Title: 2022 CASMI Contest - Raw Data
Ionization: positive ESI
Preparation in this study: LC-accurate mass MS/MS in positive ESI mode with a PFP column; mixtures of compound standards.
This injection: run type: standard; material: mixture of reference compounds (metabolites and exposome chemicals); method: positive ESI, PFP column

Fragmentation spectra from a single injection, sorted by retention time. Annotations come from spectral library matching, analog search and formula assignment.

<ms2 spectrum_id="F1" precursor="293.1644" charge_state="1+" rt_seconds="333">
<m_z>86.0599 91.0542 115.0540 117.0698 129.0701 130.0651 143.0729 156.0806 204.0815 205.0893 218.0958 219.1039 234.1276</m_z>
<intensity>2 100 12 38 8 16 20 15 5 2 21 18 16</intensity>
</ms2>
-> [M+H]+, C19H20N2O, CC(=O)NCCc1c(Cc2ccccc2)[nH]c2ccccc12, luzindole [level 2]. Class: Organoheterocyclic compounds / Indoles and derivatives.
Peak assignments: 86.0599 C4H8NO+ (*CCNC(C)=O) | 91.0542 C7H7+ benzyl/tropylium | 115.0540 C9H7+ | 117.0698 C9H9+ | 129.0701 C10H9+ | 130.0651 C9H8N+ indolylmethyl (quinolinium) | 143.0729 C10H9N+• | 156.0806 C11H10N+ | 204.0815 C15H10N+ | 218.0958 C16H12N+ | 219.1039 C16H13N+• | 234.1276 C17H16N+ (*CCc1c(Cc2ccccc2)[nH]c2ccccc12)

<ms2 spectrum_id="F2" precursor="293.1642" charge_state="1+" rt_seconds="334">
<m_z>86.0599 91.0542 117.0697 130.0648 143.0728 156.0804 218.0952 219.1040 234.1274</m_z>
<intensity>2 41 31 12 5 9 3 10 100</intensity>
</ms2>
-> [M+H]+, C19H20N2O, c1ccccc1Cc1[nH]c2ccccc2c1CCNC(C)=O, luzindole [level 2] Isomers are not excluded. Belongs to Indoles and derivatives.
Peak assignments: 86.0599 C4H8NO+ (*CCNC(C)=O) | 91.0542 C7H7+ benzyl/tropylium | 117.0697 C9H9+ | 130.0648 C9H8N+ indolylmethyl (quinolinium) | 156.0804 C11H10N+ | 234.1274 C17H16N+ (*CCc1c(Cc2ccccc2)[nH]c2ccccc12)

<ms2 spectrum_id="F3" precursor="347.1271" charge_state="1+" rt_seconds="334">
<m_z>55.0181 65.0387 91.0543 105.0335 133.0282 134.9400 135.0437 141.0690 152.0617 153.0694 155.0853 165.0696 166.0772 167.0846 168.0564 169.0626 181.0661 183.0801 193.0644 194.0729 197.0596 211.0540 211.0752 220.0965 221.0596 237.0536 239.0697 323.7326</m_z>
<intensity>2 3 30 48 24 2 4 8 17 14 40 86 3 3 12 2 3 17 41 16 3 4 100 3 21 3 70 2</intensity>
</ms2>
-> Ion formula C22H19O4+; adduct and structure open. Estimated probability 1.00.
Peak assignments: 91.0543 C7H7+ | 105.0335 C7H5O+ | 133.0282 C8H5O2+ | 141.0690 C11H9+ | 152.0617 C12H8+• | 153.0694 C12H9+ | 155.0853 C12H11+ | 165.0696 C13H9+ | 168.0564 C12H8O+• | 183.0801 C13H11O+ | 193.0644 C14H9O+ | 194.0729 C14H10O+• | 211.0752 C14H11O2+ | 221.0596 C15H9O2+ | 239.0697 C15H11O3+

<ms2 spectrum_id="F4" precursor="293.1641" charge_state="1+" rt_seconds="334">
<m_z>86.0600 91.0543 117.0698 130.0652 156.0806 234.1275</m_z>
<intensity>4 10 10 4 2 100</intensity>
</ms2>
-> C19H20N2O, seen as [M+H]+. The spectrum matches luzindole, CC(=O)NCCc1c(Cc2ccccc2)[nH]c2ccccc12 (MSI level 2). Belongs to Indoles and derivatives.
Peak assignments: 86.0600 C4H8NO+ (*CCNC(C)=O) | 91.0543 C7H7+ benzyl/tropylium | 117.0698 C9H9+ | 130.0652 C9H8N+ indolylmethyl (quinolinium) | 156.0806 C11H10N+ | 234.1275 C17H16N+ (*CCc1c(Cc2ccccc2)[nH]c2ccccc12)

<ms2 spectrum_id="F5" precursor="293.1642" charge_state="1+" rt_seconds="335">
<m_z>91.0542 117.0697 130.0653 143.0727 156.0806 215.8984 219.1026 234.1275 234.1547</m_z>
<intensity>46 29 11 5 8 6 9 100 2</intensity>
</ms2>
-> C19H20N2O, seen as [M+H]+. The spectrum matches luzindole, c1(Cc2[nH]c3ccccc3c2CCNC(C)=O)ccccc1 (MSI level 2). Compound class: Organoheterocyclic compounds / Indoles and derivatives.
Peak assignments: 91.0542 C7H7+ benzyl/tropylium | 117.0697 C9H9+ | 130.0653 C9H8N+ indolylmethyl (quinolinium) | 156.0806 C11H10N+ | 234.1275 C17H16N+ (*CCc1c(Cc2ccccc2)[nH]c2ccccc12)

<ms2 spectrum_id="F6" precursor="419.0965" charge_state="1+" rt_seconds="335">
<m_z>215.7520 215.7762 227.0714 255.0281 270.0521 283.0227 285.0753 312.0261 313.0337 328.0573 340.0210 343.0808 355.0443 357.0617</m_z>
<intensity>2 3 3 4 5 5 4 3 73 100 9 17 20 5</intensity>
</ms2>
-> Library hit: Bifendate; C20H18O10; [M+H]+; COC(=O)c1cc(OC)c2c(c1-c1c(C(=O)OC)cc(OC)c3c1OCO3)OCO2. Class: Tannins.
Peak assignments: 285.0753 C16H13O5+ | 313.0337 C16H9O7+ | 328.0573 C17H12O7+• | 343.0808 C18H15O7+ | 355.0443 C18H11O8+

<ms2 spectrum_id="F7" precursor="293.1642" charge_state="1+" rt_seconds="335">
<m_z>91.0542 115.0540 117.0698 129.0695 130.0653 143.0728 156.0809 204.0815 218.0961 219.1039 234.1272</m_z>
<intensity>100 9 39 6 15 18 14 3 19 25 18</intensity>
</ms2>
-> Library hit: luzindole; C19H20N2O; [M+H]+; c1ccc(Cc2[nH]c3ccccc3c2CCNC(C)=O)cc1. Isomers are not excluded. Belongs to Organoheterocyclic compounds > Indoles and derivatives.
Peak assignments: 91.0542 C7H7+ benzyl/tropylium | 115.0540 C9H7+ | 117.0698 C9H9+ | 129.0695 C10H9+ | 130.0653 C9H8N+ indolylmethyl (quinolinium) | 143.0728 C10H9N+• | 156.0809 C11H10N+ | 204.0815 C15H10N+ | 218.0961 C16H12N+ | 219.1039 C16H13N+• | 234.1272 C17H16N+ (*CCc1c(Cc2ccccc2)[nH]c2ccccc12)

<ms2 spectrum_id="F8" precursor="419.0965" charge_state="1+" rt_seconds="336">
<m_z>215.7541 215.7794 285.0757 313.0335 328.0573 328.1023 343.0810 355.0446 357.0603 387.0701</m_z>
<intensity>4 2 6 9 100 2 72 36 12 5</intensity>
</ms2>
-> Level 2: Bifendate | C20H18O10 | [M+H]+ | c1(-c2c(C(=O)OC)cc(OC)c3c2OCO3)c(C(=O)OC)cc(OC)c2c1OCO2. Class: Tannins.
Peak assignments: 285.0757 C16H13O5+ | 313.0335 C16H9O7+ | 328.0573 C17H12O7+• | 343.0810 C18H15O7+ | 355.0446 C18H11O8+ | 357.0603 C18H13O8+ | 387.0701 C19H15O9+

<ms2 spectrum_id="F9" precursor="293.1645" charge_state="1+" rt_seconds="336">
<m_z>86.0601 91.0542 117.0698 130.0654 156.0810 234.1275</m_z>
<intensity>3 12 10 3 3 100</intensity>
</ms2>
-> Neutral formula C19H20N2O ([M+H]+); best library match luzindole, SMILES CC(=O)NCCc1c(Cc2ccccc2)[nH]c2ccccc12. Regioisomers cannot be ruled out by MS2. Compound class: Organoheterocyclic compounds / Indoles and derivatives.
Peak assignments: 86.0601 C4H8NO+ (*CCNC(C)=O) | 91.0542 C7H7+ benzyl/tropylium | 117.0698 C9H9+ | 130.0654 C9H8N+ indolylmethyl (quinolinium) | 156.0810 C11H10N+ | 234.1275 C17H16N+ (*CCc1c(Cc2ccccc2)[nH]c2ccccc12)

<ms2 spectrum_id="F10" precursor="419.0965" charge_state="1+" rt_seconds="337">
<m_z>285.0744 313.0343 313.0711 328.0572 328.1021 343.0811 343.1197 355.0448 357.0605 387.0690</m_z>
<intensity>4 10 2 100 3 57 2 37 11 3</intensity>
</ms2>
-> Neutral formula C20H18O10 ([M+H]+); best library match Bifendate, SMILES COC(=O)c1cc(OC)c2c(c1-c1c(C(=O)OC)cc(OC)c3c1OCO3)OCO2. Stereochemistry is not determined. Compound class: Tannins.
Peak assignments: 313.0343 C16H9O7+ | 313.0711 C17H13O6+ | 328.0572 C17H12O7+• | 343.0811 C18H15O7+ | 355.0448 C18H11O8+ | 357.0605 C18H13O8+

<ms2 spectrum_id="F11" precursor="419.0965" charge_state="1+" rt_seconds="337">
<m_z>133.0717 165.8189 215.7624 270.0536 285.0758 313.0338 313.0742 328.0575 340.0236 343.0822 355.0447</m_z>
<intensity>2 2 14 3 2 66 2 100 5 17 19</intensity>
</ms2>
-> Ion formula C20H19O10+; adduct and structure open. Estimated probability 0.96.
Peak assignments: 313.0338 C16H9O7+ | 328.0575 C17H12O7+• | 355.0447 C18H11O8+

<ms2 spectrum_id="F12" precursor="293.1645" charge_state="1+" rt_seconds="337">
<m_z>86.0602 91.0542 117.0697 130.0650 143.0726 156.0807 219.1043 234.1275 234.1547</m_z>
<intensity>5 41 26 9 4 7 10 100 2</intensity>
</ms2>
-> C19H20N2O, seen as [M+H]+. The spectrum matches luzindole, CC(=O)NCCc1c(Cc2ccccc2)[nH]c2ccccc12 (MSI level 2). Isomers are not excluded. Compound class: Organoheterocyclic compounds / Indoles and derivatives.
Peak assignments: 86.0602 C4H8NO+ (*CCNC(C)=O) | 91.0542 C7H7+ benzyl/tropylium | 117.0697 C9H9+ | 130.0650 C9H8N+ indolylmethyl (quinolinium) | 156.0807 C11H10N+ | 219.1043 C16H13N+• | 234.1275 C17H16N+ (*CCc1c(Cc2ccccc2)[nH]c2ccccc12)

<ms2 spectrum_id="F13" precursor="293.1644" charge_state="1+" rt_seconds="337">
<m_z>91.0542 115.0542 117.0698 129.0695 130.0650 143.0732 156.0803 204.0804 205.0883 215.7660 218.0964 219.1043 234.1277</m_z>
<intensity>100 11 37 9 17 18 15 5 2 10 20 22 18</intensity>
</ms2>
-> luzindole, C19H20N2O, [M+H]+, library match (level 2). SMILES c1cccc(Cc2[nH]c3ccccc3c2CCNC(C)=O)c1. Compound class: Organoheterocyclic compounds > Indoles and derivatives.
Peak assignments: 91.0542 C7H7+ benzyl/tropylium | 115.0542 C9H7+ | 117.0698 C9H9+ | 129.0695 C10H9+ | 130.0650 C9H8N+ indolylmethyl (quinolinium) | 143.0732 C10H9N+• | 156.0803 C11H10N+ | 204.0804 C15H10N+ | 218.0964 C16H12N+ | 219.1043 C16H13N+• | 234.1277 C17H16N+ (*CCc1c(Cc2ccccc2)[nH]c2ccccc12)

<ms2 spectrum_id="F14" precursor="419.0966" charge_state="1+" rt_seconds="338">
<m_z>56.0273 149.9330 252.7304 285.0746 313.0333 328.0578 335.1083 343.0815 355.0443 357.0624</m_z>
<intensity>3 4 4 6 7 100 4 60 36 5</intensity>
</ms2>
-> Level 2: Bifendate | C20H18O10 | [M+H]+ | COC(=O)c1cc(OC)c2c(c1-c1c(C(=O)OC)cc(OC)c3c1OCO3)OCO2. Compound class: Tannins.
Peak assignments: 313.0333 C16H9O7+ | 328.0578 C17H12O7+• | 343.0815 C18H15O7+ | 355.0443 C18H11O8+

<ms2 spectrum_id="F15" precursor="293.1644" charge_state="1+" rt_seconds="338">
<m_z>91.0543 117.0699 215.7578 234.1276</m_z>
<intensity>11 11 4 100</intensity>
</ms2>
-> Putatively luzindole (C19H20N2O, [M+H]+): CC(=O)NCCc1c(Cc2ccccc2)[nH]c2ccccc12. (Organoheterocyclic compounds > Indoles and derivatives).
Peak assignments: 91.0543 C7H7+ benzyl/tropylium | 117.0699 C9H9+ | 234.1276 C17H16N+ (*CCc1c(Cc2ccccc2)[nH]c2ccccc12)

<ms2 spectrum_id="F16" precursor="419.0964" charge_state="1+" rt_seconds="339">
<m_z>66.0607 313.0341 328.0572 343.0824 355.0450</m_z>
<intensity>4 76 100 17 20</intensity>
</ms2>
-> Ion formula C20H19O10+; adduct and structure open. Estimated probability 0.96.
Peak assignments: 313.0341 C16H9O7+ | 328.0572 C17H12O7+• | 355.0450 C18H11O8+

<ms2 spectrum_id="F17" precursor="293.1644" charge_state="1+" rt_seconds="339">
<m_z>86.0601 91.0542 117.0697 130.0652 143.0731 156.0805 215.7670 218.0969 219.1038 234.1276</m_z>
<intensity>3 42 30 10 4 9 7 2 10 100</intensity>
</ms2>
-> Neutral formula C19H20N2O ([M+H]+); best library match luzindole, SMILES CC(=O)NCCc1c(Cc2ccccc2)[nH]c2ccccc12. Regioisomers cannot be ruled out by MS2. Belongs to Indoles and derivatives.
Peak assignments: 86.0601 C4H8NO+ (*CCNC(C)=O) | 91.0542 C7H7+ benzyl/tropylium | 117.0697 C9H9+ | 130.0652 C9H8N+ indolylmethyl (quinolinium) | 156.0805 C11H10N+ | 218.0969 C16H12N+ | 219.1038 C16H13N+• | 234.1276 C17H16N+ (*CCc1c(Cc2ccccc2)[nH]c2ccccc12)

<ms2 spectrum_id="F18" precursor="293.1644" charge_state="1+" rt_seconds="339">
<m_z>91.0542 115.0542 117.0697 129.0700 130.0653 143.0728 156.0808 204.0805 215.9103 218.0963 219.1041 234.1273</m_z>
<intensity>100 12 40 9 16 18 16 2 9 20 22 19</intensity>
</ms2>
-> [M+H]+ of luzindole (C19H20N2O); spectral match. C(CNC(C)=O)c1c(Cc2ccccc2)[nH]c2ccccc12. (Indoles and derivatives).
Peak assignments: 91.0542 C7H7+ benzyl/tropylium | 115.0542 C9H7+ | 117.0697 C9H9+ | 129.0700 C10H9+ | 130.0653 C9H8N+ indolylmethyl (quinolinium) | 143.0728 C10H9N+• | 156.0808 C11H10N+ | 204.0805 C15H10N+ | 218.0963 C16H12N+ | 219.1041 C16H13N+• | 234.1273 C17H16N+ (*CCc1c(Cc2ccccc2)[nH]c2ccccc12)
